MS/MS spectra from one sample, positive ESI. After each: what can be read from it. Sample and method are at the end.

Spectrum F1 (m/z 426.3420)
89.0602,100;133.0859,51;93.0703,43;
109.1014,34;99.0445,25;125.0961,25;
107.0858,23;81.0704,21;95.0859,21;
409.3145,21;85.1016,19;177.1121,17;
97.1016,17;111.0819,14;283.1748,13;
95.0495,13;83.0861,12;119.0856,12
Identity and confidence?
Likely formula C21H44O7 ([M+NH4]+, ion C21H48NO7+). Confidence 0.95. Retention time: 5.1 min.
Peak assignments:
81.0704 C6H9+
83.0861 C6H11+
85.1016 C6H13+
89.0602 C4H9O2+
93.0703 C7H9+
95.0495 C6H7O+
95.0859 C7H11+
97.1016 C7H13+
99.0445 C5H7O2+
107.0858 C8H11+
109.1014 C8H13+
119.0856 C9H11+
125.0961 C8H13O+
133.0859 C6H13O3+
177.1121 C8H17O4+
283.1748 C12H27O7+
409.3145 C21H45O7+ (loss of NH3)
Possible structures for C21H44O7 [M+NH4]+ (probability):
CCCCCCCCCOCCOCCOCCOCCOCCOCCO (49%)
other (51%)

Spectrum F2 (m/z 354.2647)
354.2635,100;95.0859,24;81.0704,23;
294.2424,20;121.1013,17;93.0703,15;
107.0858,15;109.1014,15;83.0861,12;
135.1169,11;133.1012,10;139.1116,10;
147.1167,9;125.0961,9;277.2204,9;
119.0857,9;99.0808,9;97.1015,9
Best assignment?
Composition C20H36NO4+; not identified further. Confidence 0.99. Retention time: 5.1 min.
Peak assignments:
81.0704 C6H9+
83.0861 C6H11+
93.0703 C7H9+
95.0859 C7H11+
97.1015 C7H13+
99.0808 C6H11O+
107.0858 C8H11+
109.1014 C8H13+
119.0857 C9H11+
121.1013 C9H13+
125.0961 C8H13O+
133.1012 C10H13+
135.1169 C10H15+
139.1116 C9H15O+
147.1167 C11H15+
294.2424 C18H32NO2+ (loss of C2H4O2)
354.2635 C20H36NO4+ precursor

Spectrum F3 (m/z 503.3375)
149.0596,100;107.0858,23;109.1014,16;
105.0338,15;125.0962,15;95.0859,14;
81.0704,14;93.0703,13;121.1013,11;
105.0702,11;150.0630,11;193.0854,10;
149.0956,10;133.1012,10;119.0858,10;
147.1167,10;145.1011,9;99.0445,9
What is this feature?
Composition C30H47O6+; not identified further. Confidence 0.99. Retention time: 5.1 min.
Peak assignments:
81.0704 C6H9+
93.0703 C7H9+
95.0859 C7H11+
99.0445 C5H7O2+
105.0338 C7H5O+
105.0702 C8H9+
107.0858 C8H11+
109.1014 C8H13+
119.0858 C9H11+
121.1013 C9H13+
125.0962 C8H13O+
133.1012 C10H13+
145.1011 C11H13+
147.1167 C11H15+
149.0596 C9H9O2+
149.0956 C10H13O+
193.0854 C11H13O3+

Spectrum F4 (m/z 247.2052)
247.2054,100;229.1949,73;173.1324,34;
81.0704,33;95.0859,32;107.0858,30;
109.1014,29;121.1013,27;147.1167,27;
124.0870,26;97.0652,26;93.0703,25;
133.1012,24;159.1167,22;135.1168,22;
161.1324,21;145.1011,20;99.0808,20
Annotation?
Composition C17H27O+; not identified further. Confidence 1.00. Retention time: 5.1 min.
Peak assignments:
81.0704 C6H9+
93.0703 C7H9+
95.0859 C7H11+
97.0652 C6H9O+
99.0808 C6H11O+
107.0858 C8H11+
109.1014 C8H13+
121.1013 C9H13+
133.1012 C10H13+
135.1168 C10H15+
145.1011 C11H13+
147.1167 C11H15+
159.1167 C12H15+ (loss of C5H12O)
161.1324 C12H17+ (loss of C5H10O)
173.1324 C13H17+ (loss of C4H10O)
229.1949 C17H25+ (loss of H2O)
247.2054 C17H27O+ precursor

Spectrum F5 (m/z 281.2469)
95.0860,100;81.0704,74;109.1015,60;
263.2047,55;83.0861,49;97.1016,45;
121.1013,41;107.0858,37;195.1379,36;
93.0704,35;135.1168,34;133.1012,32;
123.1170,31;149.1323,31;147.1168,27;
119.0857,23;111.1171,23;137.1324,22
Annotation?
Composition C18H33O2+; not identified further. Confidence 1.00. Retention time: 5.1 min.
Peak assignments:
81.0704 C6H9+
83.0861 C6H11+
93.0704 C7H9+
95.0860 C7H11+
97.1016 C7H13+
107.0858 C8H11+
109.1015 C8H13+
111.1171 C8H15+
119.0857 C9H11+
121.1013 C9H13+
123.1170 C9H15+
133.1012 C10H13+
135.1168 C10H15+
137.1324 C10H17+
147.1168 C11H15+
149.1323 C11H17+
195.1379 C12H19O2+ (loss of C6H14)

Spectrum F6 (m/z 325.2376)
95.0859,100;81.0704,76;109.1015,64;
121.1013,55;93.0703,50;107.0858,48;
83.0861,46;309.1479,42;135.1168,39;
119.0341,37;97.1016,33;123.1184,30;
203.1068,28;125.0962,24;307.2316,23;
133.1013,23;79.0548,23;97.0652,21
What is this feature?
Composition C19H33O4+; not identified further. Confidence 1.00. Retention time: 5.1 min.
Peak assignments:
79.0548 C6H7+
81.0704 C6H9+
83.0861 C6H11+
93.0703 C7H9+
95.0859 C7H11+
97.0652 C6H9O+
97.1016 C7H13+
107.0858 C8H11+
109.1015 C8H13+
119.0341 C4H7O4+
121.1013 C9H13+
125.0962 C8H13O+
133.1013 C10H13+
135.1168 C10H15+

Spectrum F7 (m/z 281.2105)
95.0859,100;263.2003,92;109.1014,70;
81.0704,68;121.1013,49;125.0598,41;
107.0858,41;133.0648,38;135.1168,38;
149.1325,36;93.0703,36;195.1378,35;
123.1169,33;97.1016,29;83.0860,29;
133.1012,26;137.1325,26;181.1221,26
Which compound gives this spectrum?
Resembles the [M+H]+ spectrum of FA 18:3 (m/z 279.2319); the precursor differs by +O -CH2. Ion C17H29O3+, neutral C17H28O3. The formula is firmer than the structure. Retention time: 5.2 min.
Peak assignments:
81.0704 C6H9+
83.0860 C6H11+
93.0703 C7H9+
95.0859 C7H11+
97.1016 C7H13+
107.0858 C8H11+
109.1014 C8H13+
121.1013 C9H13+
123.1169 C9H15+
133.0648 C9H9O+
133.1012 C10H13+
135.1168 C10H15+
137.1325 C10H17+
149.1325 C11H17+
181.1221 C11H17O2+
195.1378 C12H19O2+ (loss of C5H10O)
263.2003 C17H27O2+ (loss of H2O)

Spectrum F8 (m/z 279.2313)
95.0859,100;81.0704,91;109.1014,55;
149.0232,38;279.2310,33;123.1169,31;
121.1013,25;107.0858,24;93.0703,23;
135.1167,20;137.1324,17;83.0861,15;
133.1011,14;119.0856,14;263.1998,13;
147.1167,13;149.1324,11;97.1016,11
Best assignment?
Composition C18H31O2+; not identified further. Confidence 1.00. Retention time: 5.2 min.
Peak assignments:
81.0704 C6H9+
83.0861 C6H11+
93.0703 C7H9+
95.0859 C7H11+
97.1016 C7H13+
107.0858 C8H11+
109.1014 C8H13+
119.0856 C9H11+
121.1013 C9H13+
123.1169 C9H15+
133.1011 C10H13+
135.1167 C10H15+
137.1324 C10H17+
147.1167 C11H15+
149.1324 C11H17+
263.1998 C17H27O2+ (loss of CH4)
279.2310 C18H31O2+ precursor

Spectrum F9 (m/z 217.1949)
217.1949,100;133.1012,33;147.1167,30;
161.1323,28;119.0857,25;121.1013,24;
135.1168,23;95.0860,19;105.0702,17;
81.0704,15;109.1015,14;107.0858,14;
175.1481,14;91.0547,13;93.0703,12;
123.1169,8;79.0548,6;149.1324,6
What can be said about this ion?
Composition C16H25+; not identified further. Confidence 1.00. Retention time: 5.2 min.
Peak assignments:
79.0548 C6H7+
81.0704 C6H9+
91.0547 C7H7+
93.0703 C7H9+
95.0860 C7H11+
105.0702 C8H9+
107.0858 C8H11+
109.1015 C8H13+
119.0857 C9H11+ (loss of C7H14)
121.1013 C9H13+ (loss of C7H12)
123.1169 C9H15+ (loss of C7H10)
133.1012 C10H13+ (loss of C6H12)
135.1168 C10H15+ (loss of C6H10)
147.1167 C11H15+ (loss of C5H10)
149.1324 C11H17+ (loss of C5H8)
161.1323 C12H17+ (loss of C4H8)
175.1481 C13H19+ (loss of C3H6)
217.1949 C16H25+ precursor

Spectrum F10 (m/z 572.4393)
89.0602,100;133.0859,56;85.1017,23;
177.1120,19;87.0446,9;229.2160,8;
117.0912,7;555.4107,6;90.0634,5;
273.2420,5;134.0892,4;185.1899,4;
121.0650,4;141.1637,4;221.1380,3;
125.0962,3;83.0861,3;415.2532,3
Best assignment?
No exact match. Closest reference: Polidocanol, CCCCCCCCCCCCOCCOCCOCCOCCOCCOCCOCCOCCOCCO ([M+NH4]+ 600.4681), shifted by -28.0313 (-C2H4). So [M+NH4]+ of C28H58O10. Likely change: C2H4 fewer (chain two carbons shorter). The formula is firmer than the structure. Retention time: 5.2 min.
Peak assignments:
83.0861 C6H11+
85.1017 C6H13+
87.0446 C4H7O2+
89.0602 C4H9O2+
117.0912 C6H13O2+
133.0859 C6H13O3+
141.1637 C10H21+
177.1120 C8H17O4+
185.1899 C12H25O+
221.1380 C10H21O5+
229.2160 C14H29O2+
273.2420 C16H33O3+
415.2532 C18H39O10+
555.4107 C28H59O10+ (loss of NH3)

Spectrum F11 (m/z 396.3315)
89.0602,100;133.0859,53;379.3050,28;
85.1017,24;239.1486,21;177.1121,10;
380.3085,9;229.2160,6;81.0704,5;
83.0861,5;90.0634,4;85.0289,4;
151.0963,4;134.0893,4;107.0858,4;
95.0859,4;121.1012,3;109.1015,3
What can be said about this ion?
Likely formula C20H42O6 ([M+NH4]+, ion C20H46NO6+). Confidence 0.95. Retention time: 5.3 min.
Peak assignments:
81.0704 C6H9+
83.0861 C6H11+
85.0289 C4H5O2+
85.1017 C6H13+
89.0602 C4H9O2+
107.0858 C8H11+
133.0859 C6H13O3+
151.0963 C6H15O4+
177.1121 C8H17O4+
239.1486 C10H23O6+
379.3050 C20H43O6+ (loss of NH3)
Possible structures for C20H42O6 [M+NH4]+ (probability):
2-[2-[2-[2-(2-decoxyethoxy)ethoxy]ethoxy]ethoxy]ethanol, CCCCCCCCCCOCCOCCOCCOCCOCCO (52%)
CCCCC(C)CCCCOCCOCCOCCOCCOCCO (6%)
CCCCCCC(C)CCOCCOCCOCCOCCOCCO (5%)
CC(C)CCCCCCCOCCOCCOCCOCCOCCO (4%)
CCCCCC(C)CCCOCCOCCOCCOCCOCCO (4%)
other (29%)

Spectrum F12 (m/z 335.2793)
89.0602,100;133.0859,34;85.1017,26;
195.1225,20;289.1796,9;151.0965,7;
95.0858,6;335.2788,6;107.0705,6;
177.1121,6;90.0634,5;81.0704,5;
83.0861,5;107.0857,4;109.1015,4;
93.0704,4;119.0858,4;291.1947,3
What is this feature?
Likely formula C18H38O5 ([M+H]+, ion C18H39O5+). Confidence 0.97. Retention time: 5.3 min.
Peak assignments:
81.0704 C6H9+
83.0861 C6H11+
85.1017 C6H13+
95.0858 C7H11+
107.0705 C4H11O3+
107.0857 C8H11+
151.0965 C6H15O4+
195.1225 C8H19O5+
335.2788 C18H39O5+ precursor
Possible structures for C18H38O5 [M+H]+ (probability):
2-[2-[2-(2-decoxyethoxy)ethoxy]ethoxy]ethanol, CCCCCCCCCCOCCOCCOCCOCCO (30%)
2-[2-[2-[2-(3-methylnonoxy)ethoxy]ethoxy]ethoxy]ethanol, CCCCCCC(C)CCOCCOCCOCCOCCO (7%)
2-[2-[2-[2-(8-methylnonoxy)ethoxy]ethoxy]ethoxy]ethanol, CC(C)CCCCCCCOCCOCCOCCOCCO (6%)
2-[2-[2-[2-(7-methylnonoxy)ethoxy]ethoxy]ethoxy]ethanol, CCC(C)CCCCCCOCCOCCOCCOCCO (3%)
other (54%)

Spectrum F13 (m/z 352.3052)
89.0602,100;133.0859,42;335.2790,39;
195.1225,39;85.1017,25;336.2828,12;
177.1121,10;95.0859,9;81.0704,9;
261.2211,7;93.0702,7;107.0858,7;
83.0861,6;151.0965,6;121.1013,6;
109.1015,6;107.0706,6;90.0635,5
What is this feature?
Likely formula C18H38O5 ([M+NH4]+, ion C18H42NO5+). Confidence 0.95. Retention time: 5.3 min.
Peak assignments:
81.0704 C6H9+
83.0861 C6H11+
85.1017 C6H13+
93.0702 C7H9+
95.0859 C7H11+
107.0706 C4H11O3+
107.0858 C8H11+
109.1015 C8H13+
121.1013 C9H13+
151.0965 C6H15O4+
195.1225 C8H19O5+
335.2790 C18H39O5+ (loss of NH3)
Possible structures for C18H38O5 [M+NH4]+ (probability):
2-[2-[2-(2-decoxyethoxy)ethoxy]ethoxy]ethanol, CCCCCCCCCCOCCOCCOCCOCCO (37%)
2-[2-[2-[2-(8-methylnonoxy)ethoxy]ethoxy]ethoxy]ethanol, CC(C)CCCCCCCOCCOCCOCCOCCO (5%)
other (58%)

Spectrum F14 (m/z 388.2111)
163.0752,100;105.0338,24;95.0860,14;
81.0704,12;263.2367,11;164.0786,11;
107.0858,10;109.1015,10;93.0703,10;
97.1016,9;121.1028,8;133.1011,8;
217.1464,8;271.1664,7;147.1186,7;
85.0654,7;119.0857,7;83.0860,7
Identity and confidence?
Composition C22H30NO5+; not identified further. Confidence 0.98. Retention time: 5.4 min.
Peak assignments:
81.0704 C6H9+
83.0860 C6H11+
85.0654 C5H9O+
93.0703 C7H9+
95.0860 C7H11+
97.1016 C7H13+
105.0338 C7H5O+
107.0858 C8H11+
109.1015 C8H13+
119.0857 C9H11+
133.1011 C10H13+
163.0752 C10H11O2+

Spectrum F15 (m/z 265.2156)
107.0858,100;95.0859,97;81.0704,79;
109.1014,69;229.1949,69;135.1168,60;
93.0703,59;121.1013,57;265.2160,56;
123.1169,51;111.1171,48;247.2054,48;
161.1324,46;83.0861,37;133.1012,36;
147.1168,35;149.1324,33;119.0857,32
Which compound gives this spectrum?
Composition C17H29O2+; not identified further. Confidence 1.00. Retention time: 5.4 min.
Peak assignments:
81.0704 C6H9+
83.0861 C6H11+
93.0703 C7H9+
95.0859 C7H11+
107.0858 C8H11+
109.1014 C8H13+
111.1171 C8H15+
119.0857 C9H11+
121.1013 C9H13+
123.1169 C9H15+
133.1012 C10H13+
135.1168 C10H15+
147.1168 C11H15+
149.1324 C11H17+
161.1324 C12H17+
229.1949 C17H25+ (loss of 2 H2O)
247.2054 C17H27O+ (loss of H2O)
265.2160 C17H29O2+ precursor

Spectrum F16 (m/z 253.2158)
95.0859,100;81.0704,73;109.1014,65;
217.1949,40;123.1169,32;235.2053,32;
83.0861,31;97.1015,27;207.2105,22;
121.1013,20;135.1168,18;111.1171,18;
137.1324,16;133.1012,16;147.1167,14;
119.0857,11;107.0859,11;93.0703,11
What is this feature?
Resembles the [M+H]+ spectrum of FA 20:2 (m/z 309.2788); the precursor differs by -C4H8. Formula C16H28O2, [M+H]+. Likely change: C4H8 fewer (shorter chain). The formula is firmer than the structure. Retention time: 5.4 min.
Peak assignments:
81.0704 C6H9+
83.0861 C6H11+
93.0703 C7H9+
95.0859 C7H11+
97.1015 C7H13+
107.0859 C8H11+
109.1014 C8H13+
111.1171 C8H15+
119.0857 C9H11+
121.1013 C9H13+
123.1169 C9H15+
133.1012 C10H13+
135.1168 C10H15+
137.1324 C10H17+
217.1949 C16H25+ (loss of 2 H2O)
235.2053 C16H27O+ (loss of H2O)

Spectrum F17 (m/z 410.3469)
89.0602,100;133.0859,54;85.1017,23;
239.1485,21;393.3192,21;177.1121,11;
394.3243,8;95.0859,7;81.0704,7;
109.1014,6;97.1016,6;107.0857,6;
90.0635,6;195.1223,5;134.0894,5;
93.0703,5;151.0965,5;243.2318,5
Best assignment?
Likely formula C21H44O6 ([M+NH4]+, ion C21H48NO6+). Likely class: Organooxygen compounds. Confidence 0.95. Retention time: 5.4 min.
Peak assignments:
81.0704 C6H9+
85.1017 C6H13+
93.0703 C7H9+
95.0859 C7H11+
97.1016 C7H13+
107.0857 C8H11+
109.1014 C8H13+
151.0965 C6H15O4+
195.1223 C8H19O5+
239.1485 C10H23O6+
393.3192 C21H45O6+ (loss of NH3)
Possible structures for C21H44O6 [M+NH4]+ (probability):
2-[2-[2-[2-(2-undecoxyethoxy)ethoxy]ethoxy]ethoxy]ethanol, CCCCCCCCCCCOCCOCCOCCOCCOCCO (22%)
CCCCCCCCCC(C)OCCOCCOCCOCCOCCO (13%)
other (65%)

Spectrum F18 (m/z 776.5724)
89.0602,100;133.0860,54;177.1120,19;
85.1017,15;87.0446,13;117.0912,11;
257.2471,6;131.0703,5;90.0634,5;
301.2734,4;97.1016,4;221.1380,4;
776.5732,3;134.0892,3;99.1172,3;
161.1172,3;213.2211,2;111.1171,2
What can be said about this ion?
Likely formula C38H78O14 ([M+NH4]+, ion C38H82NO14+). Confidence 0.91. Retention time: 5.5 min.
Peak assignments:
85.1017 C6H13+
87.0446 C4H7O2+
89.0602 C4H9O2+
117.0912 C6H13O2+
131.0703 C6H11O3+
133.0860 C6H13O3+
177.1120 C8H17O4+
257.2471 C16H33O2+
776.5732 C38H82NO14+ precursor
Possible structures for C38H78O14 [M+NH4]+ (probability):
CCCCCCCCCCCCOCCOCCOCCOCCOCCOCCOCCOCCOCCOCCOCCOCCOCCO (30%)
other (70%)

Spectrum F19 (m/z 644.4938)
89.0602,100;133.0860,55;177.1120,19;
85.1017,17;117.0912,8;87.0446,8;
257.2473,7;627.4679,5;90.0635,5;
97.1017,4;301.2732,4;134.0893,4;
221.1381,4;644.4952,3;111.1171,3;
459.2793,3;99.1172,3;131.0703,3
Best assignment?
Level 3: related to the [M+NH4]+ ion of Polidocanol, CCCCCCCCCCCCOCCOCCOCCOCCOCCOCCOCCOCCOCCO, with +C2H4O (+44.0262 Da). Likely C32H66O11, observed as [M+NH4]+. The link is tentative. Retention time: 5.5 min.
Peak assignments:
85.1017 C6H13+
87.0446 C4H7O2+
89.0602 C4H9O2+
97.1017 C7H13+
99.1172 C7H15+
111.1171 C8H15+
117.0912 C6H13O2+
131.0703 C6H11O3+
133.0860 C6H13O3+
177.1120 C8H17O4+
221.1381 C10H21O5+
257.2473 C16H33O2+
301.2732 C18H37O3+
459.2793 C20H43O11+
627.4679 C32H67O11+ (loss of NH3)
644.4952 C32H70NO11+ precursor

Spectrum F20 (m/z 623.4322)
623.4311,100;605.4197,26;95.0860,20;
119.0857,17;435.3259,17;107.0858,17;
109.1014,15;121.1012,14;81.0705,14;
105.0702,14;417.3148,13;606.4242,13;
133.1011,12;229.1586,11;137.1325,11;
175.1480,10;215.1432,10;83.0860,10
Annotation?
Composition C39H59O6+; not identified further. Confidence 0.96. Retention time: 5.5 min.
Peak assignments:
81.0705 C6H9+
83.0860 C6H11+
95.0860 C7H11+
105.0702 C8H9+
107.0858 C8H11+
109.1014 C8H13+
119.0857 C9H11+
121.1012 C9H13+
133.1011 C10H13+
137.1325 C10H17+
175.1480 C13H19+
215.1432 C15H19O+
229.1586 C16H21O+
417.3148 C30H41O+
435.3259 C30H43O2+
605.4197 C39H57O5+ (loss of H2O)
623.4311 C39H59O6+ precursor

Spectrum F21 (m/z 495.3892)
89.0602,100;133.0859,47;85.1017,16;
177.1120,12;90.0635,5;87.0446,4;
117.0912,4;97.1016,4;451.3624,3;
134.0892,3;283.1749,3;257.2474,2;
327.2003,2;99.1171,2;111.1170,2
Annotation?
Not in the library, but it fragments like Laureth-5 (CCCCCCCCCCCCOCCOCCOCCOCCOCCO) offset by +88.0524 = +C4H8O2. So [M+H]+ of C26H54O8. The link is tentative. Retention time: 5.5 min.
Peak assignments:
85.1017 C6H13+
87.0446 C4H7O2+
89.0602 C4H9O2+
97.1016 C7H13+
99.1171 C7H15+
111.1170 C8H15+
117.0912 C6H13O2+
133.0859 C6H13O3+
177.1120 C8H17O4+
257.2474 C16H33O2+
283.1749 C12H27O7+
327.2003 C14H31O8+

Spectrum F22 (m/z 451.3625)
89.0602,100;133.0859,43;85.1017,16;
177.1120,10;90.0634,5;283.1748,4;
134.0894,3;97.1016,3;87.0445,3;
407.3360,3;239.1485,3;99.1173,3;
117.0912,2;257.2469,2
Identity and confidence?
Composition C24H51O7+; not identified further. Confidence 1.00. Retention time: 5.5 min.
Peak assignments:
85.1017 C6H13+
283.1748 C12H27O7+

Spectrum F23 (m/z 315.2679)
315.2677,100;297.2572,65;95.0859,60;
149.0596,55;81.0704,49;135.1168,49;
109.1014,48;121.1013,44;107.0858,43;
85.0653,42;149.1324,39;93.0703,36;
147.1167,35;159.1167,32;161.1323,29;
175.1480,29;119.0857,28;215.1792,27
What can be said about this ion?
Composition C22H35O+; not identified further. Confidence 1.00. Retention time: 5.6 min.
Peak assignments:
81.0704 C6H9+
85.0653 C5H9O+
93.0703 C7H9+
95.0859 C7H11+
107.0858 C8H11+
109.1014 C8H13+
119.0857 C9H11+
121.1013 C9H13+
135.1168 C10H15+
147.1167 C11H15+
149.1324 C11H17+
159.1167 C12H15+
161.1323 C12H17+
175.1480 C13H19+
215.1792 C16H23+
297.2572 C22H33+ (loss of H2O)
315.2677 C22H35O+ precursor
Possible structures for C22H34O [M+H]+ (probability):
CC(=O)C1CCC2C3CC=C4CC(C)CCC4(C)C3CCC12C (16%)
other (84%)

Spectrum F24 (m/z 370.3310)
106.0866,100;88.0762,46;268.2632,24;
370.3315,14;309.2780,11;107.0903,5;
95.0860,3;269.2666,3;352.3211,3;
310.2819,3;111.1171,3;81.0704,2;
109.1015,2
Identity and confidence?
C22H43NO3, [M+H]+: FA 18:1 amide of diethanolamine or an isomer (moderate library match). Double-bond position and branching are not determined. Retention time: 5.6 min.
Peak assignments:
88.0762 C4H10NO+
106.0866 C4H12NO2+
309.2780 C20H37O2+ (loss of C2H7NO)
352.3211 C22H42NO2+ (loss of H2O)
370.3315 C22H44NO3+ precursor

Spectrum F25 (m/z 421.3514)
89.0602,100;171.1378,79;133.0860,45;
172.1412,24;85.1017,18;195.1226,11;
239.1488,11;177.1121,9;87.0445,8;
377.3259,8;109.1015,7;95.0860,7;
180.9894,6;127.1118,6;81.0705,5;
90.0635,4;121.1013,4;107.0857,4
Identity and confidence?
Likely formula C23H48O6 ([M+H]+, ion C23H49O6+). Likely class: Organooxygen compounds. Confidence 0.90. Retention time: 5.7 min.
Peak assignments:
81.0705 C6H9+
85.1017 C6H13+
87.0445 C4H7O2+
95.0860 C7H11+
107.0857 C8H11+
109.1015 C8H13+
121.1013 C9H13+
127.1118 C8H15O+
171.1378 C10H19O2+
195.1226 C8H19O5+
239.1488 C10H23O6+
377.3259 C21H45O5+ (loss of C2H4O)
Possible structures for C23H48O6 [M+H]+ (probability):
2-[2-[2-[2-(2-tridecoxyethoxy)ethoxy]ethoxy]ethoxy]ethanol, CCCCCCCCCCCCCOCCOCCOCCOCCOCCO (30%)
other (70%)

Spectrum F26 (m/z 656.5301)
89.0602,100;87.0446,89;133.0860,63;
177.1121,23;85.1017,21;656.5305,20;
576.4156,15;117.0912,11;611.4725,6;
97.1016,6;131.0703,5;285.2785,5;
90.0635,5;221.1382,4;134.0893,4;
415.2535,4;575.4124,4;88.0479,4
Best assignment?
Likely formula C34H70O10 ([M+NH4]+, ion C34H74NO10+). Confidence 0.92. Retention time: 5.8 min.
Peak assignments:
85.1017 C6H13+
87.0446 C4H7O2+
97.1016 C7H13+
117.0912 C6H13O2+
131.0703 C6H11O3+
285.2785 C18H37O2+
415.2535 C18H39O10+
611.4725 C32H67O10+ (loss of C2H7N)
656.5305 C34H74NO10+ precursor
Possible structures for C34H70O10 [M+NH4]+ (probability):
CCCCCCCCCCCCCCCCOCCOCCOCCOCCOCCOCCOCCOCCOCCO (46%)
other (54%)

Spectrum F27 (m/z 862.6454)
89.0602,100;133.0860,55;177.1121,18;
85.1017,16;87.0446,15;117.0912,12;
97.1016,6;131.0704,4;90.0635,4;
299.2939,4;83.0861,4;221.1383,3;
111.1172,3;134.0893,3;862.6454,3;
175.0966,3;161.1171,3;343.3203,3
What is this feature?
Likely formula C43H88O15 ([M+NH4]+, ion C43H92NO15+). Confidence 0.96. Retention time: 5.8 min.
Peak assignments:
85.1017 C6H13+
87.0446 C4H7O2+
89.0602 C4H9O2+
97.1016 C7H13+
117.0912 C6H13O2+
131.0704 C6H11O3+
133.0860 C6H13O3+
177.1121 C8H17O4+
299.2939 C19H39O2+
862.6454 C43H92NO15+ precursor
Possible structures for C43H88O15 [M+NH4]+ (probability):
CCCCCCCCCCCCCCCOCCOCCOCCOCCOCCOCCOCCOCCOCCOCCOCCOCCOCCOCCO (30%)
other (70%)

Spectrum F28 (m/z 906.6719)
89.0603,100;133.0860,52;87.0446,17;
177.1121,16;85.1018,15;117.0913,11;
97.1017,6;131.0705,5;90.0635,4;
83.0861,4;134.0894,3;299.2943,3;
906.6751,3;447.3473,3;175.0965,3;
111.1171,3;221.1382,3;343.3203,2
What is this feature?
Likely formula C45H92O16 ([M+NH4]+, ion C45H96NO16+). Confidence 0.93. Retention time: 5.8 min.
Peak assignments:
85.1018 C6H13+
87.0446 C4H7O2+
89.0603 C4H9O2+
97.1017 C7H13+
117.0913 C6H13O2+
131.0705 C6H11O3+
133.0860 C6H13O3+
177.1121 C8H17O4+
906.6751 C45H96NO16+ precursor
Possible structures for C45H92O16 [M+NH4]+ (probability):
CCCCCCCCCCCCCCCOCCOCCOCCOCCOCCOCCOCCOCCOCCOCCOCCOCCOCCOCCOCCO (22%)
other (78%)

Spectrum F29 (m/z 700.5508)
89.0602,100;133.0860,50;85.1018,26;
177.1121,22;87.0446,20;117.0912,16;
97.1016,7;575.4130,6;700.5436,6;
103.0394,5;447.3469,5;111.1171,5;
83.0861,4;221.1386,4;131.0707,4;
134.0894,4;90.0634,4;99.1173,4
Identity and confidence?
Likely formula C36H74O11 ([M+NH4]+, ion C36H78NO11+). Likely class: Organooxygen compounds. Confidence 0.94. Retention time: 5.9 min.
Peak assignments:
83.0861 C6H11+
85.1018 C6H13+
87.0446 C4H7O2+
89.0602 C4H9O2+
97.1016 C7H13+
103.0394 C4H7O3+
111.1171 C8H15+
117.0912 C6H13O2+
131.0707 C6H11O3+
133.0860 C6H13O3+
177.1121 C8H17O4+
221.1386 C10H21O5+
Possible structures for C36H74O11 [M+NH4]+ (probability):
CCCCCCCCCCCCCCCCOCCOCCOCCOCCOCCOCCOCCOCCOCCOCCO (52%)
other (48%)

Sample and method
Species: Homo sapiens
Acquired on: Q Exactive
Preparation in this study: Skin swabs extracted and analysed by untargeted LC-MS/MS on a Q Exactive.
Material: skin swab
Project: MS Person Group 2
